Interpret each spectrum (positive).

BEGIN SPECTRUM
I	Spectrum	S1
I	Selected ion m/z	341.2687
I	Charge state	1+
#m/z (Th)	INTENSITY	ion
311.1029	6
305.2476	5	C20H33O2+ (2 H2O lost)
184.0433	8
176.0710	10
130.0656	8
123.1171	6	C9H15+
121.1015	6
112.0840	8
111.0807	100	C7H11O+
109.1014	7	C8H13+
107.0857	5	C8H11+
95.0856	9	C7H11+
93.0700	5	C7H9+
86.0966	6
85.0649	27	C5H9O+
81.0701	9	C6H9+
69.0702	4	C5H9+
END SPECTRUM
Ion C20H37O4+, likely [M+H]+ of C20H36O4; structure open. Confidence 0.76. RT = 3.0 min

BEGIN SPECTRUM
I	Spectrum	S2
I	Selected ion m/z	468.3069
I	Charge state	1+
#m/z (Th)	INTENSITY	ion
468.3071	32	C24H42N3O6+ precursor
344.1733	11
157.0801	7
156.0769	100	C6H10N3O2+
110.0715	70	C5H8N3+
86.0966	4	C5H12N+
END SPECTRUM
Ion C24H42N3O6+, likely [M+H]+ of C24H41N3O6; structure open. Class: Carboxylic acids and derivatives. Confidence 0.94. RT = 3.0 min

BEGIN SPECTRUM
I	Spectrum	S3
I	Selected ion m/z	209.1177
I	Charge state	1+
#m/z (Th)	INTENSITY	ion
209.1179	27	C12H17O3+ precursor
191.1072	38	C12H15O2+ (H2O lost)
181.1227	20	C11H17O2+ (CO lost)
173.0965	11	C12H13O+ (2 H2O lost)
163.1119	48	C11H15O+ (CH2O2 lost)
149.0964	21	C10H13O+ (C2H4O2 lost)
145.1016	25	C11H13+ (CH2O2 + H2O lost)
143.9972	13
135.1173	21	C10H15+ (C2H2O3 lost)
131.0860	17	C10H11+ (C2H6O3 lost)
124.0761	39
121.1015	18
119.0859	13	C9H11+ (C3H6O3 lost)
111.0807	37	C7H11O+ (C5H6O2 lost)
111.0443	100	C6H7O2+ (C6H10O lost)
109.1014	11	C8H13+
107.0857	19	C8H11+
97.0650	11	C6H9O+
95.0856	13	C7H11+
93.0700	26	C7H9+
91.0542	10	C7H7+
87.0442	18	C4H7O2+
84.9599	56
83.0493	42	C5H7O+
81.0701	24	C6H9+
79.0544	14	C6H7+
67.0546	32	C5H7+
55.0184	13	C3H3O+
END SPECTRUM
Ion formula C12H17O3+; adduct and structure open. May be an in-source fragment. Confidence 1.00. RT = 3.0 min

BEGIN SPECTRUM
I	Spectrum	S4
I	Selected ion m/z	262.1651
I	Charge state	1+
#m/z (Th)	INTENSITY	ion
228.1313	14
227.1279	100	C12H19O4+ (H2O + NH3 lost)
209.1177	20	C12H17O3+ (2 H2O + NH3 lost)
192.1105	9
191.1072	62	C12H15O2+ (H9NO3 lost)
182.1262	5
181.1227	43	C11H17O2+ (CH7NO3 lost)
173.0965	8	C12H13O+ (H11NO4 lost)
164.1153	5
163.1118	33	C11H15O+ (CH9NO4 lost)
153.1276	12	C10H17O+
147.1172	5	C11H15+
145.1016	7	C11H13+
135.1172	7	C10H15+
121.1015	4
111.0807	6	C7H11O+
111.0443	29	C6H7O2+
109.1014	12	C8H13+
67.0546	7	C5H7+
END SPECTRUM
Ion C12H24NO5+, likely [M+NH4]+ of C12H20O5; structure open. Confidence 0.99. RT = 3.0 min.
Ranked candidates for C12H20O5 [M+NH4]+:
  4-Oxododecanedioic acid, O=C(O)CCCCCCCC(=O)CCC(=O)O: 0.30
  6-Oxododecanedioic acid, O=C(O)CCCCCC(=O)CCCCC(=O)O: 0.04
  something else: 0.66

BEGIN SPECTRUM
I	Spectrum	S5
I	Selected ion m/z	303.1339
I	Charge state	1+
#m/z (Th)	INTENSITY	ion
303.1342	18	C16H19N2O4+ precursor
286.1269	11
285.1235	59	C16H17N2O3+ (H2O lost)
259.1444	9	C15H19N2O2+ (CO2 lost)
258.1319	16
258.1126	8	C15H16NO3+ (CH3NO lost)
257.1286	100	C15H17N2O2+ (CH2O2 lost)
243.1129	15	C14H15N2O2+ (C2H4O2 lost)
229.1336	17	C14H17N2O+ (C2H2O3 lost)
181.1057	5
180.1022	61	C10H14NO2+
146.0605	7	C9H8NO+
135.1173	5	C10H15+
133.1016	6	C10H13+
124.0761	13	C7H10NO+
121.1015	10
119.0859	5	C9H11+
111.0807	5	C7H11O+
109.1014	8	C8H13+
107.0857	7	C8H11+
105.0701	6	C8H9+
95.0856	11	C7H11+
95.0492	6	C6H7O+
93.0700	9	C7H9+
86.0965	11	C5H12N+
81.0700	10	C6H9+
69.0702	6	C5H9+
67.0546	5	C5H7+
END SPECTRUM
Ion formula C16H19N2O4+; adduct and structure open. Confidence 0.99. RT = 3.0 min

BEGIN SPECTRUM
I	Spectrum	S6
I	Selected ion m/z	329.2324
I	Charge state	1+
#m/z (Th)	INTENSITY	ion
293.2113	26	C18H29O3+ (2 H2O lost)
277.2165	15
275.2007	28	C18H27O2+ (3 H2O lost)
271.0602	20
170.1177	10
149.0964	10	C10H13O+
147.1172	13	C11H15+
147.0808	18	C10H11O+
145.1016	12	C11H13+
135.1172	23	C10H15+
133.1016	14	C10H13+
131.0860	12	C10H11+
125.0965	100	C8H13O+
121.1015	26
119.0859	12	C9H11+
109.1014	16	C8H13+
107.0857	32	C8H11+
105.0701	11	C8H9+
97.0649	12	C6H9O+
95.0856	30	C7H11+
93.0700	21	C7H9+
91.0543	10	C7H7+
83.0493	10	C5H7O+
81.0701	32	C6H9+
79.0544	15	C6H7+
71.0494	11	C4H7O+
69.0702	12	C5H9+
67.0546	19	C5H7+
END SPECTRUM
Ion formula C18H33O5+; adduct and structure open. Confidence 1.00. RT = 3.0 min

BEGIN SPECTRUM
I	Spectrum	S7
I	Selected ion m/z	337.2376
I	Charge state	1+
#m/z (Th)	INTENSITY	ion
319.2264	39	C20H31O3+ (H2O lost)
301.2165	30	C20H29O2+ (2 H2O lost)
153.0912	36	C9H13O2+
151.1120	32	C10H15O+
147.1172	30	C11H15+
145.1015	33	C11H13+
137.0966	41	C9H13O+
135.1172	45	C10H15+
135.0809	26	C9H11O+
133.1016	40	C10H13+
125.0965	34	C8H13O+
124.0761	49
123.1171	72	C9H15+
121.1015	73
119.0859	44	C9H11+
111.0807	82	C7H11O+
109.1014	84	C8H13+
109.0650	42	C7H9O+
107.0857	63	C8H11+
105.0701	32	C8H9+
95.0856	90	C7H11+
95.0492	31	C6H7O+
93.0700	60	C7H9+
85.0649	42	C5H9O+
83.0493	27	C5H7O+
81.0701	100	C6H9+
71.0494	27	C4H7O+
69.0702	43	C5H9+
END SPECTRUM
Ion formula C20H33O4+; adduct and structure open. Confidence 1.00. RT = 3.0 min

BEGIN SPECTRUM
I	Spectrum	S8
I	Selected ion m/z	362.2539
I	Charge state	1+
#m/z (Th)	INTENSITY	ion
309.2062	57	C18H29O4+ (2 H2O + NH3 lost)
291.1956	100	C18H27O3+ (H9NO3 lost)
273.1850	51	C18H25O2+ (H11NO4 lost)
211.1333	27
195.1387	24	C12H19O2+
175.1121	23	C12H15O+
173.1176	26	C9H17O3+
147.1172	28	C11H15+
137.0966	35	C9H13O+
135.1173	36	C10H15+
133.1016	26	C10H13+
131.0860	25	C10H11+
125.0965	32	C8H13O+
123.0807	28	C8H11O+
121.1015	52
119.0859	33	C9H11+
109.1014	43	C8H13+
109.0650	40	C7H9O+
107.0857	48	C8H11+
105.0701	29	C8H9+
97.1013	24	C7H13+
97.0649	34	C6H9O+
95.0856	47	C7H11+
93.0700	49	C7H9+
81.0701	78	C6H9+
79.0544	28	C6H7+
69.0702	39	C5H9+
67.0546	33	C5H7+
END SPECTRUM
Ion formula C18H36NO6+; adduct and structure open. Confidence 1.00. RT = 3.0 min

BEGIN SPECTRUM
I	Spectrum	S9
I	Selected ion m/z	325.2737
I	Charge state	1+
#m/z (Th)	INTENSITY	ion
307.2633	42	C20H35O2+ (H2O lost)
291.1956	63
273.1851	21
182.1181	23
149.1327	29	C11H17+
147.1172	23	C11H15+
137.1330	29	C10H17+
135.1172	40	C10H15+
133.1016	35	C10H13+
125.0964	20	C8H13O+
123.1171	72	C9H15+
123.0808	34
121.1015	48
119.0859	28	C9H11+
111.0807	32	C7H11O+
109.1014	61	C8H13+
109.0650	23
107.0857	47	C8H11+
105.0701	27	C8H9+
95.0856	91	C7H11+
93.0700	65	C7H9+
85.0649	20	C5H9O+
83.0857	20	C6H11+
83.0493	66	C5H7O+
81.0701	100	C6H9+
69.0702	33	C5H9+
67.0546	25	C5H7+
55.0547	28	C4H7+
END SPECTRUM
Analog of FA 18:2;O; mass difference +28.0313, +C2H4. Formula C20H36O3, [M+H]+. Likely change: C2H4 more (chain two carbons longer, or two methyls). The link is tentative. RT = 3.1 min

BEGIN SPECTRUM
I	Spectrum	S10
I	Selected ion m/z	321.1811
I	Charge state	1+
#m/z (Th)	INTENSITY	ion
321.1815	7	C17H25N2O4+ precursor
303.1705	25	C17H23N2O3+ (H2O lost)
293.1859	7	C16H25N2O3+ (CO lost)
276.1791	7
275.1755	31	C16H23N2O2+ (CH2O2 lost)
196.0975	28	C10H14NO3+
179.0900	7
178.0866	62	C10H12NO2+
169.1056	10
168.1021	100	C9H14NO2+
166.0865	8	C9H12NO2+
151.0949	9
150.0916	86	C9H12NO+
136.0762	18	C8H10NO+
128.1074	13	C7H14NO+
126.0917	49	C7H12NO+
123.1171	8	C9H15+
121.1015	8
120.0811	14	C8H10N+
109.1014	9	C8H13+
108.0809	65	C7H10N+
107.0857	8	C8H11+
95.0856	10	C7H11+
93.0700	10	C7H9+
86.0965	10	C5H12N+
83.0857	24	C6H11+
81.0701	11	C6H9+
55.0548	11	C4H7+
END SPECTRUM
Ion C17H25N2O4+, likely [M+H]+ of C17H24N2O4; structure open. Confidence 0.90. RT = 3.1 min

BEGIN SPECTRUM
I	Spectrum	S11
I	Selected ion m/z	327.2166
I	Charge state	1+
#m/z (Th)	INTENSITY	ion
292.1993	20
291.1956	100	C18H27O3+ (2 H2O lost)
275.2008	11
273.1851	28	C18H25O2+ (3 H2O lost)
219.1382	12
211.1486	17
149.0964	25	C10H13O+
145.1016	13	C11H13+
133.1016	12	C10H13+
131.0860	15	C10H11+
125.0965	33	C8H13O+
123.0808	38	C8H11O+
121.1015	15
121.0651	11	C8H9O+
119.0859	15	C9H11+
109.1015	14	C8H13+
109.0651	19	C7H9O+
107.0857	18	C8H11+
105.0701	13	C8H9+
99.0806	15	C6H11O+
97.1013	11	C7H13+
97.0649	13	C6H9O+
95.0856	22	C7H11+
93.0700	21	C7H9+
81.0701	30	C6H9+
79.0544	12	C6H7+
67.0546	16	C5H7+
57.0340	13
END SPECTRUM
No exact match. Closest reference: FA 18:2;O3 ([M+H-H2O]+ 311.2217), shifted by +15.9949 (+O). That gives C18H31O5+. Treat the relationship as a lead only. RT = 3.1 min

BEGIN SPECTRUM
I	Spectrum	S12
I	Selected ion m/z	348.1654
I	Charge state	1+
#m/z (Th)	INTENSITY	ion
277.2165	10
275.2007	8
227.1279	18	C12H19O4+
210.1209	10
209.1177	82	C12H17O3+
191.1071	40	C12H15O2+
181.1227	17	C11H17O2+
164.1152	12
163.1118	100	C11H15O+
147.1172	10	C11H15+
145.1016	19	C11H13+
135.1172	15	C10H15+
133.1016	8	C10H13+
123.0807	7	C8H11O+
121.1015	30
121.0651	6	C8H9O+
119.0858	12	C9H11+
109.1014	9	C8H13+
109.0650	7	C7H9O+
107.0857	20	C8H11+
105.0701	18	C8H9+
95.0856	15	C7H11+
93.0700	15	C7H9+
81.0701	23	C6H9+
79.0544	6	C6H7+
71.0494	6	C4H7O+
69.0702	7	C5H9+
67.0546	9	C5H7+
END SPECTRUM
Ion C15H26NO8+, likely [M+NH4]+ of C15H22O8; structure open. Confidence 0.95. RT = 3.1 min

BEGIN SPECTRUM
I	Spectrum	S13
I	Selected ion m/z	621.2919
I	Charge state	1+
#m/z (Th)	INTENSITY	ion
603.2814	13	C33H39N4O7+ (H2O lost)
478.1972	12	C26H28N3O6+
466.2334	14	C26H32N3O5+
462.2024	30	C26H28N3O5+
453.2217	17
452.2181	53	C25H30N3O5+
436.2231	35	C25H30N3O4+
340.1379	11
339.1339	47	C19H19N2O4+
338.1252	24	C16H20NO7+
337.1183	41	C19H17N2O4+
314.1586	15
313.1548	65	C18H21N2O3+
312.1447	31
311.1391	100	C18H19N2O3+
298.1295	11
297.1234	32	C17H17N2O3+
291.1705	13	C16H23N2O3+
287.1391	47	C16H19N2O3+
174.0553	11	C10H8NO2+
166.0865	96	C9H12NO2+
164.0706	69	C9H10NO2+
148.0760	69	C9H10NO+
146.0603	13	C9H8NO+
140.0711	67	C7H10NO2+
124.0760	13	C7H10NO+
122.0603	14	C7H8NO+
86.0965	22	C5H12N+
END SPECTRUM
Ion C33H41N4O8+, likely [M+H]+ of C33H40N4O8; structure open. Class: Tetrapyrroles and derivatives. Confidence 0.98. RT = 3.1 min

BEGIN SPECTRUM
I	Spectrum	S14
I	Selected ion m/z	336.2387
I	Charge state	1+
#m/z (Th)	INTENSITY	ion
283.1906	41	C16H27O4+ (2 H2O + NH3 lost)
265.1799	57	C16H25O3+ (H9NO3 lost)
247.1694	71	C16H23O2+ (H11NO4 lost)
238.1885	18
237.1850	100	C15H25O2+ (CH9NO4 lost)
229.1589	23
219.1745	44	C15H23O+
211.1166	16
210.1129	16
201.1645	62	C15H21+
153.0912	22	C9H13O2+
149.0963	23	C10H13O+
145.1015	24	C11H13+
139.0758	26	C8H11O2+
137.0966	28	C9H13O+
135.1172	33	C10H15+
133.1016	20	C10H13+
123.1171	33	C9H15+
121.1015	43
119.0858	25	C9H11+
109.1014	56	C8H13+
107.0857	26	C8H11+
105.0701	17	C8H9+
95.0856	71	C7H11+
93.0700	24	C7H9+
81.0701	68	C6H9+
69.0702	18	C5H9+
67.0546	26	C5H7+
END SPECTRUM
Ion C16H34NO6+, likely [M+NH4]+ of C16H30O6; structure open. Class: Fatty Acyls. Confidence 0.92. RT = 3.1 min.
Ranked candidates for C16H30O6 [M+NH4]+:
  7,8-dihydroxyhexadecanedioic acid, O=C(O)CCCCCCCC(O)C(O)CCCCCC(=O)O: 0.14
  something else: 0.86

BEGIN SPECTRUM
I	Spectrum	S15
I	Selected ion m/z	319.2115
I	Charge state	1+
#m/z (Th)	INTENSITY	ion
267.1957	35
265.1800	41	C16H25O3+ (3 H2O lost)
247.1694	67	C16H23O2+ (H8O4 lost)
237.1850	51	C15H25O2+ (CH6O4 lost)
229.1589	26	C16H21O+ (H10O5 lost)
219.1745	36	C15H23O+
201.1645	58	C15H21+
173.1176	31	C9H17O3+
153.0913	29	C9H13O2+
149.0964	32	C10H13O+
145.1015	39	C11H13+
139.0758	30	C8H11O2+
137.0966	37	C9H13O+
135.1172	45	C10H15+
133.1016	31	C10H13+
123.1171	39	C9H15+
121.1015	57
119.0858	35	C9H11+
109.1014	88	C8H13+
109.0650	29	C7H9O+
107.0857	46	C8H11+
105.0701	27	C8H9+
95.0856	96	C7H11+
93.0700	37	C7H9+
83.0857	26	C6H11+
81.0701	100	C6H9+
69.0702	32	C5H9+
67.0546	49	C5H7+
END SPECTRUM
Ion C16H31O6+, likely [M+H]+ of C16H30O6; structure open. Class: Fatty Acyls. Confidence 0.98. RT = 3.1 min.
Ranked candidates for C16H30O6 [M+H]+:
  7,8-dihydroxyhexadecanedioic acid, O=C(O)CCCCCCCC(O)C(O)CCCCCC(=O)O: 0.23
  something else: 0.77

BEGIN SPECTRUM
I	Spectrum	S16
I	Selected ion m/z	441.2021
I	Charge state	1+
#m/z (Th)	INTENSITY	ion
266.1582	4
265.1547	26	C14H21N2O3+ (piece *NCCCCNC(=O)C=Cc1ccc(O)c(OC)c1)
178.0582	11
177.0549	100	C10H9O3+ feruloyl acylium
145.0287	22	C9H5O2+
END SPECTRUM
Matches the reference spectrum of Diferuloyl putrescine. Formula C24H28N2O6, ion [M+H]+, structure COc1cc(C=CC(=O)NCCCCNC(=O)C=Cc2ccc(O)c(OC)c2)ccc1O. No standard was run, so an isomer is possible. Compound class: Benzenoids > Phenols. RT = 3.2 min

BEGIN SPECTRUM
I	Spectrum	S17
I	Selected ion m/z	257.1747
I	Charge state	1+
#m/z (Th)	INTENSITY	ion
239.1644	27	C14H23O3+ (H2O lost)
222.1570	12
221.1538	78	C14H21O2+ (2 H2O lost)
203.1436	8	C14H19O+ (3 H2O lost)
197.1543	7	C12H21O2+ (C2H4O2 lost)
194.1628	14
193.1595	100	C13H21O+ (CH2O2 + H2O lost)
185.1330	7	C14H17+ (H8O4 lost)
175.1485	12	C13H19+ (CH6O4 lost)
161.1326	14	C12H17+ (C2H8O4 lost)
137.0966	5	C9H13O+
133.1016	7	C10H13+
127.1122	13	C8H15O+
125.0602	16	C7H9O2+
123.0808	8	C8H11O+
123.0444	11	C7H7O2+
119.0859	9	C9H11+
113.0599	22	C6H9O2+
109.1015	10	C8H13+
107.0857	7	C8H11+
105.0701	6	C8H9+
99.0806	9	C6H11O+
97.0649	28	C6H9O+
95.0856	12	C7H11+
81.0701	9	C6H9+
79.0545	9	C6H7+
71.0859	8	C5H11+
67.0546	7	C5H7+
END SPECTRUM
Ion formula C14H25O4+; adduct and structure open. Confidence 1.00. RT = 3.2 min

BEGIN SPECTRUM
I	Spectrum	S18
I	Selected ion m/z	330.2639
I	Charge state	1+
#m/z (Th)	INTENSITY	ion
312.2536	31	C18H34NO3+ (H2O lost)
294.2429	92	C18H32NO2+ (2 H2O lost)
277.2165	100	C18H29O2+ (2 H2O + NH3 lost)
276.2325	39	C18H30NO+ (3 H2O lost)
149.1328	30	C11H17+
147.1172	29	C11H15+
135.1173	44	C10H15+
133.1016	41	C10H13+
127.1121	29	C8H15O+
125.0965	28	C8H13O+
122.0967	35	C8H12N+
121.1015	66
119.0859	36	C9H11+
109.1014	49	C8H13+
107.0857	59	C8H11+
105.0701	37	C8H9+
95.0856	67	C7H11+
94.0652	40	C6H8N+
93.0700	60	C7H9+
91.0543	44	C7H7+
84.0809	32	C5H10N+
82.0653	66	C5H8N+
81.0701	62	C6H9+
79.0545	40	C6H7+
69.0702	28	C5H9+
67.0546	53	C5H7+
60.0448	60	C2H6NO+
57.0704	83	C4H9+
END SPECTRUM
Ion C18H36NO4+, likely [M+H]+ of C18H35NO4; structure open. Confidence 0.95. RT = 3.2 min

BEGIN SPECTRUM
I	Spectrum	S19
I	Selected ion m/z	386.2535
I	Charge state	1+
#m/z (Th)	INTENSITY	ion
335.1855	44
315.1956	51	C20H27O3+ (H9NO3 lost)
307.1905	53	C18H27O4+ (C2H9NO2 lost)
191.1072	43	C12H15O2+
167.1069	100	C10H15O2+
161.0963	56	C11H13O+
149.0965	45	C10H13O+
145.1016	57	C11H13+
137.0966	48	C9H13O+
135.0809	47	C9H11O+
133.1016	59	C10H13+
131.0860	65	C10H11+
121.1015	53
119.0859	63	C9H11+
117.0702	52	C9H9+
109.1014	38	C8H13+
109.0650	94	C7H9O+
107.0857	75	C8H11+
105.0701	54	C8H9+
97.0649	60	C6H9O+
95.0856	54	C7H11+
93.0700	67	C7H9+
91.0543	51	C7H7+
86.0965	90
81.0701	98	C6H9+
79.0544	52	C6H7+
72.0811	75
69.0702	42	C5H9+
END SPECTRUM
Ion formula C20H36NO6+; adduct and structure open. Confidence 1.00. RT = 3.2 min

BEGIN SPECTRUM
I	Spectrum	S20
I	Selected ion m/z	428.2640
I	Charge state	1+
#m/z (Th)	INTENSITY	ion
149.0964	32	C10H13O+
147.0808	33	C10H11O+
145.1016	29	C11H13+
143.0859	35	C11H11+
137.0966	31	C9H13O+
135.0809	32	C9H11O+
133.1017	43	C10H13+
131.0860	46	C10H11+
119.0859	45	C9H11+
118.0865	60
117.0701	31	C9H9+
109.1014	30	C8H13+
109.0650	44	C7H9O+
107.0857	44	C8H11+
107.0493	33	C7H7O+
105.0701	45	C8H9+
97.0650	44	C6H9O+
95.0856	42	C7H11+
95.0492	32	C6H7O+
93.0700	54	C7H9+
91.0543	45	C7H7+
86.0965	100
81.0701	53	C6H9+
81.0337	35	C5H5O+
79.0544	39	C6H7+
70.0654	34
69.0702	48	C5H9+
67.0546	32	C5H7+
END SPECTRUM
Ion formula C22H38NO7+; adduct and structure open. Confidence 1.00. RT = 3.2 min

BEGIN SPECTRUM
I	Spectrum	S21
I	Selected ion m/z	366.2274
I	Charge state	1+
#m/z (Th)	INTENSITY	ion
332.1939	8
331.1906	34	C20H27O4+ (H2O + NH3 lost)
314.1835	4
313.1799	18	C20H25O3+ (2 H2O + NH3 lost)
286.1885	5
285.1851	24	C19H25O2+ (CH7NO3 lost)
268.1778	22
267.1745	100	C19H23O+ (CH9NO4 lost)
249.1640	7	C19H21+
212.1155	5
211.1122	29
209.1329	10
187.1122	4	C13H15O+
173.0965	5	C12H13O+
95.0856	4	C7H11+
END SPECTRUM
Ion C20H32NO5+, likely [M+NH4]+ of C20H28O5; structure open. Class: Prenol lipids. Confidence 0.95. RT = 3.2 min

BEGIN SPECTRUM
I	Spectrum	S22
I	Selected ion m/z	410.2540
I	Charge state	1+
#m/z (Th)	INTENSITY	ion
410.2536	67	C22H36NO6+ precursor
279.2323	25	C18H31O2+
277.2165	25	C18H29O2+
249.1487	39	C15H21O3+
235.1441	13
189.1127	13	C9H17O4+
177.0551	40	C10H9O3+
163.0755	14	C10H11O2+
151.1120	17	C10H15O+
149.0600	11	C9H9O2+
147.0445	15	C9H7O2+
133.1016	10	C10H13+
131.0860	11	C10H11+
125.0966	12	C8H13O+
123.0444	37	C7H7O2+
121.1016	9
109.1015	12	C8H13+
109.0651	10	C7H9O+
107.0858	11	C8H11+
105.0701	11	C8H9+
95.0857	22	C7H11+
93.0700	14	C7H9+
91.0543	10	C7H7+
86.0966	11	C5H12N+
85.0286	100	C4H5O2+
81.0701	22	C6H9+
67.0546	15	C5H7+
60.0813	21	C3H10N+
END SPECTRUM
Fragments are those of a acylcarnitine. Mass fits CAR 15:4;O2, C22H35NO6, as [M+H]+. RT = 3.2 min

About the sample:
Organism: Mus musculus
Acquired on: Q-Exactive
Preparation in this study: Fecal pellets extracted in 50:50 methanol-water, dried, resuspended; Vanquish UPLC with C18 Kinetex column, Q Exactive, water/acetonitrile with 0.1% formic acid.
Material: feces
Title: assorted dataset
